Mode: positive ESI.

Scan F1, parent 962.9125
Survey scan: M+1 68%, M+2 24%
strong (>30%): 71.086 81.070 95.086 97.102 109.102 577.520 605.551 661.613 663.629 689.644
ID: [M+NH4]+ of TG 58:1, C61H116O6 (rule-based lipid annotation). Sum composition; the individual chains are not resolved. Elutes at 1540 s. CE 27.5.
Annotated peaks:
- m/z 71.086 C5H11+
- m/z 81.070 C6H9+
- m/z 95.086 C7H11+
- m/z 97.102 C7H13+
- m/z 109.102 C8H13+

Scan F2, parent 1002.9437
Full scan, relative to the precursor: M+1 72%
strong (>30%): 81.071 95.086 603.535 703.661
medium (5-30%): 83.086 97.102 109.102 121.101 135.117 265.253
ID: Level 3: TG 61:2 | C64H120O6 | [M+NH4]+. Elutes at 1548 s. CE 27.5.
Annotated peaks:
- m/z 81.071 C6H9+
- m/z 83.086 C6H11+
- m/z 95.086 C7H11+
- m/z 97.102 C7H13+
- m/z 109.102 C8H13+
- m/z 603.535 C39H71O4+
- m/z 703.661 C46H87O4+

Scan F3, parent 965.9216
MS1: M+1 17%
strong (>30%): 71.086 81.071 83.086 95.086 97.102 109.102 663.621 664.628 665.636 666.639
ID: The ion is C60H121N2O6+. This ion alone may not settle the call. Estimated probability 0.92. Elutes at 1543 s. CE 27.5.
Annotated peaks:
- m/z 71.086 C5H11+
- m/z 81.071 C6H9+
- m/z 83.086 C6H11+
- m/z 95.086 C7H11+
- m/z 97.102 C7H13+
- m/z 109.102 C8H13+
- m/z 664.628 C42H82NO4+

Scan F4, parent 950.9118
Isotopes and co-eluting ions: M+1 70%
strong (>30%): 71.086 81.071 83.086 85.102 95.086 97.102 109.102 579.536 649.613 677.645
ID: triacylglycerol; TG 57:0; C60H116O6; [M+NH4]+. Elutes at 1582 s. CE 27.5.
Annotated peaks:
- m/z 71.086 C5H11+
- m/z 81.071 C6H9+
- m/z 83.086 C6H11+
- m/z 85.102 C6H13+
- m/z 95.086 C7H11+
- m/z 97.102 C7H13+
- m/z 109.102 C8H13+
- m/z 579.536 C37H71O4+
- m/z 677.645 C44H85O4+

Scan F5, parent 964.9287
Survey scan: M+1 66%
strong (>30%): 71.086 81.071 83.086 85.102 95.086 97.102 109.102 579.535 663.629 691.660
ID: triacylglycerol; TG 58:0; C61H118O6; [M+NH4]+. Elutes at 1603 s. CE 27.5.
Annotated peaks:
- m/z 71.086 C5H11+
- m/z 81.071 C6H9+
- m/z 83.086 C6H11+
- m/z 85.102 C6H13+
- m/z 95.086 C7H11+
- m/z 97.102 C7H13+
- m/z 109.102 C8H13+
- m/z 579.535 C37H71O4+
- m/z 663.629 C43H83O4+

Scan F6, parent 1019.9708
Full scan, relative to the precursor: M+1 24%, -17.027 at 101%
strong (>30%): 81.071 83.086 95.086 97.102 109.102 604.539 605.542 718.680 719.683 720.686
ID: The ion is C64H127N2O6+. This ion alone may not settle the call. Estimated probability 0.97. Elutes at 1569 s. CE 27.5.
Annotated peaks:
- m/z 81.071 C6H9+
- m/z 83.086 C6H11+
- m/z 95.086 C7H11+
- m/z 97.102 C7H13+
- m/z 109.102 C8H13+
- m/z 605.542 C38H71NO4+•

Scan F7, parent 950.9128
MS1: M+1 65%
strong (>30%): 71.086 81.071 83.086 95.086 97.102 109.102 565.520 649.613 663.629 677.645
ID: Lipid: TG 57:0 (C60H116O6, [M+NH4]+). Only the total of carbons and double bonds is known. Elutes at 1561 s. CE 27.5.
Annotated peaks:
- m/z 71.086 C5H11+
- m/z 81.071 C6H9+
- m/z 83.086 C6H11+
- m/z 95.086 C7H11+
- m/z 97.102 C7H13+
- m/z 109.102 C8H13+
- m/z 565.520 C36H69O4+
- m/z 663.629 C43H83O4+

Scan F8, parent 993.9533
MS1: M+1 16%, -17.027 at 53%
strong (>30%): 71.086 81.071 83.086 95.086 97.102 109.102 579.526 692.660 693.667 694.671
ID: The ion is C62H125N2O6+. This ion alone may not settle the call. Estimated probability 0.96. Elutes at 1582 s. CE 27.5.
Annotated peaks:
- m/z 71.086 C5H11+
- m/z 81.071 C6H9+
- m/z 83.086 C6H11+
- m/z 95.086 C7H11+
- m/z 97.102 C7H13+
- m/z 109.102 C8H13+
- m/z 692.660 C44H86NO4+

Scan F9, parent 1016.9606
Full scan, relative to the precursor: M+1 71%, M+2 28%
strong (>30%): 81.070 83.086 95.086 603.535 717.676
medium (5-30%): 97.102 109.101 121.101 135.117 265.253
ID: Level 3: TG 62:2 | C65H122O6 | [M+NH4]+. Only the total of carbons and double bonds is known. Elutes at 1570 s. CE 27.5.
Annotated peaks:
- m/z 81.070 C6H9+
- m/z 83.086 C6H11+
- m/z 95.086 C7H11+
- m/z 97.102 C7H13+
- m/z 109.101 C8H13+

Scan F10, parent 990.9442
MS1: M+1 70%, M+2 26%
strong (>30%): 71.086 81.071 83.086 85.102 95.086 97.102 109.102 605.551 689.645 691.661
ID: triacylglycerol; TG 60:1; C63H120O6; [M+NH4]+. Elutes at 1586 s. CE 27.5.
Annotated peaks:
- m/z 71.086 C5H11+
- m/z 81.071 C6H9+
- m/z 83.086 C6H11+
- m/z 85.102 C6H13+
- m/z 95.086 C7H11+
- m/z 97.102 C7H13+
- m/z 109.102 C8H13+
- m/z 605.551 C39H73O4+
- m/z 689.645 C45H85O4+
- m/z 691.661 C45H87O4+

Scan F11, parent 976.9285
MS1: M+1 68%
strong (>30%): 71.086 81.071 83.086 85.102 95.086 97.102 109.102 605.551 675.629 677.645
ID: triacylglycerol; TG 59:1; C62H118O6; [M+NH4]+. Elutes at 1567 s. CE 27.5.
Annotated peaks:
- m/z 71.086 C5H11+
- m/z 81.071 C6H9+
- m/z 83.086 C6H11+
- m/z 85.102 C6H13+
- m/z 95.086 C7H11+
- m/z 97.102 C7H13+
- m/z 109.102 C8H13+
- m/z 605.551 C39H73O4+

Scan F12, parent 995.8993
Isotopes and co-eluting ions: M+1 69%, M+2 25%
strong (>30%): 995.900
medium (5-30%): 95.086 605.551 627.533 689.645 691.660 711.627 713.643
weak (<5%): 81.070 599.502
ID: Best ion formula, uncertain: C63H120NaO6+. Elutes at 1586 s. CE 27.5.
Annotated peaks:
- m/z 81.070 C6H9+
- m/z 95.086 C7H11+
- m/z 599.502 C37H68NaO4+
- m/z 627.533 C39H72NaO4+
- m/z 691.660 C43H88NaO4+
- m/z 713.643 C45H86NaO4+
- m/z 995.900 precursor

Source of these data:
Sample origin: Homo sapiens
Mass spectrometer: Thermo Q Exactive Orbitrap
Material: adipose tissue
Clinical group: healthy
Extract: hexane phase (neutral lipids)
Sample metadata: chromatography: Reversed phase; Thermo Accucore C18 (150 x 2.1mm,2.6um); sample source: Abdominal WAT
Study: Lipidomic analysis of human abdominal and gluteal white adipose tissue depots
